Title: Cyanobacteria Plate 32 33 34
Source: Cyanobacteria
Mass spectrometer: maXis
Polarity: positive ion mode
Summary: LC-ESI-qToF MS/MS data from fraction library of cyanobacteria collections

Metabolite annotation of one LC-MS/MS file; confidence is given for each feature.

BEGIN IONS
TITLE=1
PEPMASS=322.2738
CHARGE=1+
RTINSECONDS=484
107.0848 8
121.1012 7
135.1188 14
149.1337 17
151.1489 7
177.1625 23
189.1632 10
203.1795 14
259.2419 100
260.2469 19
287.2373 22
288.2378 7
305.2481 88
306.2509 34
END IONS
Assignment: Ion C20H36NO2+, likely [M+NH4]+ of C20H32O2; structure open.
Peak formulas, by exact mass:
  m/z 305.2481 C20H33O2+ (loss of NH3)
  m/z 287.2373 C20H31O+ (loss of H2O + NH3)
  m/z 259.2419 C19H31+ (loss of CH5NO2)
  m/z 203.1795 C15H23+ (loss of C5H13NO2)
  m/z 189.1632 C14H21+ (loss of C6H15NO2)
  m/z 177.1625 C13H21+ (loss of C7H15NO2)
  m/z 151.1489 C11H19+ (loss of C9H17NO2)
  m/z 121.1012 C9H13+
  m/z 107.0848 C8H11+

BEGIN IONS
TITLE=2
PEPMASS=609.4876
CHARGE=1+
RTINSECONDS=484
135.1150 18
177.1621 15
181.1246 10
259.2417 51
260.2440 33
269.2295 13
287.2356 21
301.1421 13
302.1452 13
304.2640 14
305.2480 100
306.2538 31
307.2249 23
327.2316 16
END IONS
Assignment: The ion is C40H65O4+.
Peak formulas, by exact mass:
  m/z 327.2316 C22H31O2+
  m/z 307.2249 C19H31O3+
  m/z 305.2480 C20H33O2+
  m/z 301.1421 C18H21O4+
  m/z 287.2356 C20H31O+
  m/z 259.2417 C19H31+

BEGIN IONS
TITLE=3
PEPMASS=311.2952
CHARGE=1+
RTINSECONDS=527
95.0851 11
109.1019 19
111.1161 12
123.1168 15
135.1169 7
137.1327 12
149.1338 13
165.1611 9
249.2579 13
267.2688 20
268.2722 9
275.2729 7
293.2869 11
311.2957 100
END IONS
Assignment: The ion is C20H39O2+.
Chance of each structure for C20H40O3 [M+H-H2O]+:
  Glycol stearate, CCCCCCCCCCCCCCCCCC(=O)OCCO 0.14
  none of these 0.86
Peak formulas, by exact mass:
  m/z 311.2957 C20H39O2+ (precursor)
  m/z 275.2729 C20H35+ (loss of 2 H2O)
  m/z 267.2688 C18H35O+ (loss of C2H4O)
  m/z 249.2579 C18H33+ (loss of C2H6O2)
  m/z 137.1327 C10H17+ (loss of C10H22O2)
  m/z 135.1169 C10H15+ (loss of C10H24O2)
  m/z 123.1168 C9H15+ (loss of C11H24O2)
  m/z 111.1161 C8H15+
  m/z 109.1019 C8H13+
  m/z 95.0851 C7H11+

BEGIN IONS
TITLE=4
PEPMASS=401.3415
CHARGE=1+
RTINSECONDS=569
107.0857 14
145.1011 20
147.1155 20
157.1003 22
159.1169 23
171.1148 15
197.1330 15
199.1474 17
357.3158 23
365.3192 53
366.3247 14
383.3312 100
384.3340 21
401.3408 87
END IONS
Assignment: The ion is C27H45O2+.
Chance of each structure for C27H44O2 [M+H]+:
  alfacalcidol, C=C1C(=CC=C2CCCC3(C)C2CCC3C(C)CCCC(C)C)CC(O)CC1O 0.38
  7-Oxocholesterol, CC(C)CCCC(C)C1CCC2C3C(=O)C=C4CC(O)CCC4(C)C3CCC12C 0.10
  7-Dehydrocholesterol 5,6-oxide, CC(C)CCCC(C)C1CCC2C3=CC4OC45CC(O)CCC5(C)C3CCC21C 0.08
  CC(C)CCCC(C)C1CCC2C3C(C=O)=C4CC(O)CCC4(C)C3CCC12C 0.06
  Cholesta-5,7-diene-1,3-diol, CC(C)CCCC(C)C1CCC2C3=CC=C4CC(O)CC(O)C4(C)C3CCC21C 0.06
  none of these 0.32
Peak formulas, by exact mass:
  m/z 401.3408 C27H45O2+ (precursor)
  m/z 383.3312 C27H43O+ (loss of H2O)
  m/z 365.3192 C27H41+ (loss of 2 H2O)
  m/z 357.3158 C25H41O+ (loss of C2H4O)
  m/z 199.1474 C15H19+
  m/z 197.1330 C15H17+
  m/z 159.1169 C12H15+
  m/z 157.1003 C12H13+
  m/z 145.1011 C11H13+
  m/z 107.0857 C8H11+

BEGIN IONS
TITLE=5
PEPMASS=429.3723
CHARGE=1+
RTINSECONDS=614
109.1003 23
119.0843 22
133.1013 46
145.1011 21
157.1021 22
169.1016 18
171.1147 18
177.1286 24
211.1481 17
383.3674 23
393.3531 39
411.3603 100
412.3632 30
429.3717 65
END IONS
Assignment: The ion is C29H49O2+.
Chance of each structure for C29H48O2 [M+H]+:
  CCC(CCC(C)C1CCC2C3C(C=O)=C4CC(O)CCC4(C)C3CCC12C)C(C)C 0.08
  1alpha-Hydroxyvitamin D5, C=C1C(=CC=C2CCCC3(C)C2CCC3C(C)CCC(CC)C(C)C)CC(O)CC1O 0.06
  Stigmastane-3,6-dione, CCC(CCC(C)C1CCC2C3CC(=O)C4CC(=O)CCC4(C)C3CCC12C)C(C)C 0.04
  none of these 0.82
Peak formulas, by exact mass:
  m/z 429.3717 C29H49O2+ (precursor)
  m/z 411.3603 C29H47O+ (loss of H2O)
  m/z 393.3531 C29H45+ (loss of 2 H2O)
  m/z 383.3674 C28H47+ (loss of CH2O2)
  m/z 211.1481 C16H19+
  m/z 169.1016 C13H13+
  m/z 157.1021 C12H13+
  m/z 145.1011 C11H13+
  m/z 133.1013 C10H13+
  m/z 109.1003 C8H13+

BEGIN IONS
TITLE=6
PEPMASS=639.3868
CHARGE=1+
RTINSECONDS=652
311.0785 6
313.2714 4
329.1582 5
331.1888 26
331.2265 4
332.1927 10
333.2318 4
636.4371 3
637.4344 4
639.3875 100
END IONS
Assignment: The ion is C36H56NaO8+.
Peak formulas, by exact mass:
  m/z 639.3875 C36H56NaO8+ (precursor)
  m/z 313.2714 C19H37O3+

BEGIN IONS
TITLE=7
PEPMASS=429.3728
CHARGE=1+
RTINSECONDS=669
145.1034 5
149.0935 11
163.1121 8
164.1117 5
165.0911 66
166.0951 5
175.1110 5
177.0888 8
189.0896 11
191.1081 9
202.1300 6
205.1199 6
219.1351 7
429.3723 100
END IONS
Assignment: The ion is C29H49O2+.
Peak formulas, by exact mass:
  m/z 429.3723 C29H49O2+ (precursor)
  m/z 189.0896 C12H13O2+
  m/z 175.1110 C12H15O+
  m/z 165.0911 C10H13O2+
  m/z 163.1121 C11H15O+

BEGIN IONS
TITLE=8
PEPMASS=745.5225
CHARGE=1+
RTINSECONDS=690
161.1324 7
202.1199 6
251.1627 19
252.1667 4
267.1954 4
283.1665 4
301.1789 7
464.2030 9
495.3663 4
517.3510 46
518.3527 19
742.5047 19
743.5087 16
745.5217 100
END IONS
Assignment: Ion C42H74NaO9+, likely [M+Na]+ of C42H74O9; structure open.
Peak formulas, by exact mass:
  m/z 745.5217 C42H74NaO9+ (precursor)
  m/z 464.2030 C22H33NaO9+•
  m/z 283.1665 C17H24NaO2+
  m/z 267.1954 C16H27O3+
  m/z 161.1324 C12H17+

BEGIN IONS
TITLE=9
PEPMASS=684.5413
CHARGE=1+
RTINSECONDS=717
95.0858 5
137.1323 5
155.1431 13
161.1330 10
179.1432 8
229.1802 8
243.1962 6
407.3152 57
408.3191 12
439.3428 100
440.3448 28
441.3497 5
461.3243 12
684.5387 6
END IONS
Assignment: Ion C39H74NO8+, likely [M+NH4]+ of C39H70O8; structure open.
Peak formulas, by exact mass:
  m/z 684.5387 C39H74NO8+ (precursor)
  m/z 439.3428 C26H47O5+
  m/z 407.3152 C25H43O4+
  m/z 243.1962 C14H27O3+
  m/z 229.1802 C13H25O3+
  m/z 179.1432 C12H19O+
  m/z 161.1330 C12H17+
  m/z 155.1431 C10H19O+
  m/z 137.1323 C10H17+
  m/z 95.0858 C7H11+

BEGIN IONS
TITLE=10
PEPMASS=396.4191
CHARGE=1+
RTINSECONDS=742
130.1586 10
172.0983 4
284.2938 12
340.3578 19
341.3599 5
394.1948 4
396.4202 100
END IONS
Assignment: Ion C26H54NO+, likely [M+H]+ of C26H53NO; structure open.
Chance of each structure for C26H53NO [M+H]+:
  N,N-dibutyloctadecanamide, CCCCCCCCCCCCCCCCCC(=O)N(CCCC)CCCC 0.24
  N,N-bis(2-methylpropyl)octadecanamide, CCCCCCCCCCCCCCCCCC(=O)N(CC(C)C)CC(C)C 0.21
  N,N-di(butan-2-yl)octadecanamide, CCCCCCCCCCCCCCCCCC(=O)N(C(C)CC)C(C)CC 0.04
  none of these 0.51
Peak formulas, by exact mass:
  m/z 396.4202 C26H54NO+ (precursor)
  m/z 340.3578 C22H46NO+ (loss of C4H8)
  m/z 284.2938 C18H38NO+ (loss of C8H16)
  m/z 130.1586 C8H20N+
